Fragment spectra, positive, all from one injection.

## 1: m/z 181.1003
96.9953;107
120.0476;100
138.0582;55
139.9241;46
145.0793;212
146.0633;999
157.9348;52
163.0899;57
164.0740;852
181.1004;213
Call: Peaks explained: 164.0740 C6H14NO2S+, 163.0899 C6H15N2OS+, 146.0633 C6H12NOS+, 145.0793 C6H13N2S+, 138.0582 C4H12NO2S+, 120.0476 C4H10NOS+. C6H17N2O2S+; most likely C6H16N2O2S as [M+H]+. No structure assigned. Observed at 32 s.

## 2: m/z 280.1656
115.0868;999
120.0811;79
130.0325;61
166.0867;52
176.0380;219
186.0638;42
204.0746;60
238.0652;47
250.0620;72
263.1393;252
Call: Fragment formulas: 263.1393 C14H19N2O3+, 166.0867 C9H12NO2+, 120.0811 C8H10N+, 115.0868 C5H11N2O+. C14H22N3O3+; most likely C14H21N3O3 as [M+H]+. No structure assigned. Class: Carboxylic acids and derivatives. Observed at 61 s.
Structure candidates for C14H21N3O3 [M+H]+, most likely first: 2-[[(2R)-2,5-diaminopentanoyl]amino]-3-phenylpropanoic acid, NCCCC(N)C(=O)NC(Cc1ccccc1)C(=O)O (in silico) (13%) | none of these (87%)

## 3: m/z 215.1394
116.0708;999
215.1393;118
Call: C10H19N2O3+; most likely C10H18N2O3 as [M+H]+. No structure assigned. Class: Carboxylic acids and derivatives. Observed at 70 s.

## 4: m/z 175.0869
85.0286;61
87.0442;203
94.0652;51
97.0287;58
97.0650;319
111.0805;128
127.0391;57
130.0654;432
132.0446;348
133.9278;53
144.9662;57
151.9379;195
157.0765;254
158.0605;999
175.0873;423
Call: Composition C10H11N2O+; not identified further. May be an in-source fragment. Observed at 100 s.

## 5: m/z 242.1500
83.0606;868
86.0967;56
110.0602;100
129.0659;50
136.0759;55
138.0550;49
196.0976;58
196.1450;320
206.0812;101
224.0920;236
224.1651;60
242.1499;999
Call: Assigned ions: 196.1450 C10H18N3O+, 83.0606 C4H7N2+. C11H20N3O3+; most likely C11H19N3O3 as [M+H]+. No structure assigned. Class: Carboxylic acids and derivatives. Observed at 110 s.

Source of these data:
Species: Pseudo-nitzschia galaxiae
Instrument: Q-Exactive
Extract: unfiltered
Material: culture dissolved organic matter
Title: Pseudonitzschia Metabolomes
